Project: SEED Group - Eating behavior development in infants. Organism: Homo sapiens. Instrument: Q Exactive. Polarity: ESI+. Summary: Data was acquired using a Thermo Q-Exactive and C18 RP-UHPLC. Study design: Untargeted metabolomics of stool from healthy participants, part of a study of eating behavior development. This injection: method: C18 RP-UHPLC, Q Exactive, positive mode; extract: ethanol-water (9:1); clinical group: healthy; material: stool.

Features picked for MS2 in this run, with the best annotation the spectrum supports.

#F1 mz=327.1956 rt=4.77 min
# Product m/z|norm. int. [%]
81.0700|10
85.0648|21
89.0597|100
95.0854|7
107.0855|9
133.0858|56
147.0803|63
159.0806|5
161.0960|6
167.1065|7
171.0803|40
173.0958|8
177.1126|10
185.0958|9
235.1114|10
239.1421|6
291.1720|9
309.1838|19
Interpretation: The ion is C21H27O3+. Estimated probability 1.00.

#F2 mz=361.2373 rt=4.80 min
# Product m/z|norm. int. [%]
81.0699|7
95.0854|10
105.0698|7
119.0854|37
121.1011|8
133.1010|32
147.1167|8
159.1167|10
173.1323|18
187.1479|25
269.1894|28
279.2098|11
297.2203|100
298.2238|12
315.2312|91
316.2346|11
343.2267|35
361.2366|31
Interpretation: C22H33O4+; most likely C22H32O4 as [M+H]+. No structure assigned. Estimated probability 0.95.
Chance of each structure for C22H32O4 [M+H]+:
- CC(C(=O)O)C1CCC2C3CCC4CC5CCC4(C)C3(O5)C(=O)CC12C 0.19
- CC(C(=O)O)C1CCC2C3CCC4CC(=O)CCC4(C)C3C(=O)CC12C 0.06
- CC(C(=O)O)C1CCC2C3CCC4CC(O)CCC4(C)C3=CC(=O)C12C 0.05
- something else 0.70

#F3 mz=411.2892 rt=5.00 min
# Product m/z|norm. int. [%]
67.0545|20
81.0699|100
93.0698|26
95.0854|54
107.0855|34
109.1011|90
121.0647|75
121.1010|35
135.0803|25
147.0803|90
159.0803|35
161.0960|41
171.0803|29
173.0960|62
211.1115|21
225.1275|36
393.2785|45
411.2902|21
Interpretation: Peaks explained: 173.0960 C12H13O+, 147.0803 C10H11O+, 121.0647 C8H9O+, 109.1011 C8H13+, 95.0854 C7H11+, 81.0699 C6H9+. The ion is C27H39O3+. Class: Steroids and steroid derivatives. Estimated probability 1.00.

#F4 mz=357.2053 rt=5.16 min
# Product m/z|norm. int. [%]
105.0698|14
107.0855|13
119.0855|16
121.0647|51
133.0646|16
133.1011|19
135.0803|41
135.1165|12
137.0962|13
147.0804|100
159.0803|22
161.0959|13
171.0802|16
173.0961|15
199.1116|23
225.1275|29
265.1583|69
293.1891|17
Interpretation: Fragment formulas: 265.1583 C19H21O+, 147.0804 C10H11O+, 135.0803 C9H11O+, 121.0647 C8H9O+. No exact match. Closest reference: prednisolone, CC12C=CC(=O)C=C1CCC1C2C(O)CC2(C)C1CCC2(O)C(=O)CO ([M+H-H2O]+ 343.1904), shifted by +14.0157 (+CH2). Ion formula C22H29O4+. Treat the relationship as a lead only.

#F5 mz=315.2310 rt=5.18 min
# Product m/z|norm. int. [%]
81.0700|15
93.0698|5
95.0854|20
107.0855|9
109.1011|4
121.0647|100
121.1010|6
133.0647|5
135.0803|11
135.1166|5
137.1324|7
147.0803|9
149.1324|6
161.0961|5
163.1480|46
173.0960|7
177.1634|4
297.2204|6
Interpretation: Assigned ions: 163.1480 C12H19+, 121.0647 C8H9O+. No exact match. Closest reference: Methandrostenolone, CC12C=CC(=O)C=C1CCC1C2CCC2(C)C1CCC2(C)O ([M+H]+ 301.2162), shifted by +14.0157 (+CH2). Likely C21H30O2, observed as [M+H]+. Suggests one more CH2 (methylated form or homolog).

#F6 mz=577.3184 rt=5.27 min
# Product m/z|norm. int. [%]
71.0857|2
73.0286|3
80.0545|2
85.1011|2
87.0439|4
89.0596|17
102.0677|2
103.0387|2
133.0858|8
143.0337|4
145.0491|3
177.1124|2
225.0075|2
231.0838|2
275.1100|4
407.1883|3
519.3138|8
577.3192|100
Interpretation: C26H50NaO12+; most likely C26H50O12 as [M+Na]+. No structure assigned. Estimated probability 0.91.
Chance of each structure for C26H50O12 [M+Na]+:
- CCCCCCCC(=O)OCCOCCOCCOCCOCCOCCOCCOCCOCC(=O)O 0.38
- CCCCC(CC)C(=O)OCCOCCOCCOCCOCCOCCOCCOCCOCC(=O)O 0.17
- something else 0.45

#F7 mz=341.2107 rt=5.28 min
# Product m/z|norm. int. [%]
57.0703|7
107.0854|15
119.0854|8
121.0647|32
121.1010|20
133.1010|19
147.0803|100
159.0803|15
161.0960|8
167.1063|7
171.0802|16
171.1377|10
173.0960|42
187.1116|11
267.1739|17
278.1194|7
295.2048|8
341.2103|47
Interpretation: The ion is C22H29O3+. Estimated probability 1.00.

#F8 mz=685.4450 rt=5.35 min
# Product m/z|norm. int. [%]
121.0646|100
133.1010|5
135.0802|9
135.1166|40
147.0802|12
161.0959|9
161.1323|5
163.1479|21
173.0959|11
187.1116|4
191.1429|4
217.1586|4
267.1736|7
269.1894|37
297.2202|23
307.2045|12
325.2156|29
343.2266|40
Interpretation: Fragments: 343.2266 C22H31O3+, 135.1166 C10H15+, 121.0646 C8H9O+. The ion is C44H61O6+. Estimated probability 0.93.
Chance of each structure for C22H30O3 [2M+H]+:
- 3-oxo-23,24-bisnorchola-1,4-dien-22-oate, CC(C(=O)O)C1CCC2C3CCC4=CC(=O)C=CC4(C)C3CCC12C 0.30
- something else 0.70

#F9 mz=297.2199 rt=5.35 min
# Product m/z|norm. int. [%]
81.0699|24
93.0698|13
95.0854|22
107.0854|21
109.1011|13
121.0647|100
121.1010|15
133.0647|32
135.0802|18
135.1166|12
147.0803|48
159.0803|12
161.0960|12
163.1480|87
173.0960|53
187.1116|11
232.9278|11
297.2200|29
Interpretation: Peaks explained: 163.1480 C12H19+, 121.0647 C8H9O+. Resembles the [M+H-H2O]+ spectrum of Methandrostenolone (CC12C=CC(=O)C=C1CCC1C2CCC2(C)C1CCC2(C)O, m/z 283.2056); the precursor differs by +CH2. That gives C21H29O+. Suggests one more CH2 (methylated form or homolog). The link is tentative. May be an in-source fragment of F8.

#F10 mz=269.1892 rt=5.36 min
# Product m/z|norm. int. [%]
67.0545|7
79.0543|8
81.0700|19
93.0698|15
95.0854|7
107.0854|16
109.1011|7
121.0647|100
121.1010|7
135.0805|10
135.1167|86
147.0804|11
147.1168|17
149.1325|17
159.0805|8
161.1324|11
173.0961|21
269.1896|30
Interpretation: The ion is C19H25O+. Estimated probability 1.00. Possibly an in-source product of F8.

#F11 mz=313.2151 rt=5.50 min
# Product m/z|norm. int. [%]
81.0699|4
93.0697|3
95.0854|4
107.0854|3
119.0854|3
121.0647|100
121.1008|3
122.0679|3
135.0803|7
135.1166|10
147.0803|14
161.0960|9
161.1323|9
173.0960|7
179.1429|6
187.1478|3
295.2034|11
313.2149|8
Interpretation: Peaks explained: 147.0803 C10H11O+, 121.0647 C8H9O+. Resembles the [M+H]+ spectrum of Boldenone (CC12C=CC(=O)C=C1CCC1C2CCC2(C)C(O)CCC12, m/z 287.2006); the precursor differs by +C2H2. That gives C21H28O2 ([M+H]+). Reads as C2H2 more (two carbons and a double bond). Treat the relationship as a lead only.

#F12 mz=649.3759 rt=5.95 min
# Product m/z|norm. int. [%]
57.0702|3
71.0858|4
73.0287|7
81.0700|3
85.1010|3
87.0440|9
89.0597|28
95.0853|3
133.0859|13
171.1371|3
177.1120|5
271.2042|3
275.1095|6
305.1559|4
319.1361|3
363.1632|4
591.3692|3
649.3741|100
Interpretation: Main product ions: 275.1095 C10H20NaO7+, 89.0597 C4H9O2+, 87.0440 C4H7O2+, 73.0287 C3H5O2+. C30H58NaO13+; most likely C30H58O13 as [M+Na]+. No structure assigned. Estimated probability 0.97.
Chance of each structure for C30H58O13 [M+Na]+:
- CCCCCCCCCC(=O)OCCOCCOCCOCCOCCOCCOCCOCCOCCOCC(=O)O 0.49
- something else 0.51

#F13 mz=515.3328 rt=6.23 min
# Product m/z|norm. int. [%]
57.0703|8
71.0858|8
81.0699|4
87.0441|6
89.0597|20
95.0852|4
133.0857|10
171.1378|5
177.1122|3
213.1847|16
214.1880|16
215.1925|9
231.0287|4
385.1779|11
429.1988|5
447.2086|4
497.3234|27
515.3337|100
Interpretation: Peaks explained: 497.3234 C29H46NaO5+, 213.1847 C13H25O2+, 71.0858 C5H11+, 57.0703 C4H9+. C29H48NaO6+; most likely C29H48O6 as [M+Na]+. No structure assigned. Estimated probability 0.91.

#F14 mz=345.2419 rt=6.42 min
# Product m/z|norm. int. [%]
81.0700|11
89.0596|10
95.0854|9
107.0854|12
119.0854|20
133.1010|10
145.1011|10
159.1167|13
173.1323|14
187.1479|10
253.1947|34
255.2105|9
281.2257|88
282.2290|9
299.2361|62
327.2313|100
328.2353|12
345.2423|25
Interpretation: The ion is C22H33O3+. Estimated probability 1.00.

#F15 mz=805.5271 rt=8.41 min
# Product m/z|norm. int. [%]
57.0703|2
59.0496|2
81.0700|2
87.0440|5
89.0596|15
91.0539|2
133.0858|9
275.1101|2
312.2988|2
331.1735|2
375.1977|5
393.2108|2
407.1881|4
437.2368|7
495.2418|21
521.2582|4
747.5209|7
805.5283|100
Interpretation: C40H78NaO14+; most likely C40H78O14 as [M+Na]+. No structure assigned. Estimated probability 0.92.
Chance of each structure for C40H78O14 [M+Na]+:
- CCCCCCCCCCCCCCCCCC(=O)OCCOCCOCCOCCOCCOCCOCCOCCOCCOCCOCC(=O)O 0.48
- something else 0.52

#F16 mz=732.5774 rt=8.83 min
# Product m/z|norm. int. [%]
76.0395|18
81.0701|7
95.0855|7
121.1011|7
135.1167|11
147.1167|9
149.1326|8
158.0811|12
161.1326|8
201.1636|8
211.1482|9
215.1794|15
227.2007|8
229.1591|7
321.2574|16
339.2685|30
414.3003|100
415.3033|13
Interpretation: C44H78NO7+; most likely C44H77NO7 as [M+H]+. No structure assigned. Estimated probability 0.91.
Chance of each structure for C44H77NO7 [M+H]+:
- CCCCCCC(O)CCCCCCCCCCC(=O)OC1CCC2(C)C(CCC3C2CC(O)C2(C)C(C(C)CCC(=O)NCC(=O)O)CCC32)C1 (in silico) 0.22
- something else 0.78

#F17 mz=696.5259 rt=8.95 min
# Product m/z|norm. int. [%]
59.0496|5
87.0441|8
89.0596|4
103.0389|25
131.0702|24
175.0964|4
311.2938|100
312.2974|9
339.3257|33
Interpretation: C36H74NO11+; most likely C36H70O11 as [M+NH4]+. No structure assigned. Estimated probability 0.98.
Chance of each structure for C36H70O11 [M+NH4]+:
- CCCCCCCCCCCCCCCCCC(=O)OCCOCCOCCOCCOCCOCCOCCOCCC(=O)OC 0.12
- CCCCCCCCCCCCCCCCCC(=O)OCCOCCOCCOCCOCCOCCOCCOCC(=O)OCC (in silico) 0.03
- something else 0.85

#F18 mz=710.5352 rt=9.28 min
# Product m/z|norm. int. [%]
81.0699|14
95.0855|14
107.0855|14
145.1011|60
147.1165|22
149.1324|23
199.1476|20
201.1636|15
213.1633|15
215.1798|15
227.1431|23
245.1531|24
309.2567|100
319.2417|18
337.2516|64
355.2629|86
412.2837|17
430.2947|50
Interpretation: C44H72NO6+; most likely C44H71NO6 as [M+H]+. No structure assigned. Estimated probability 0.93.
Chance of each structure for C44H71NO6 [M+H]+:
- CCCCCC=CCC=CCCCCCCCC(=O)OC1CCC2(C)C(CCC3C2CC(=O)C2(C)C(C(C)CCC(=O)NCC(=O)O)CCC32)C1 (in silico) 0.20
- something else 0.80
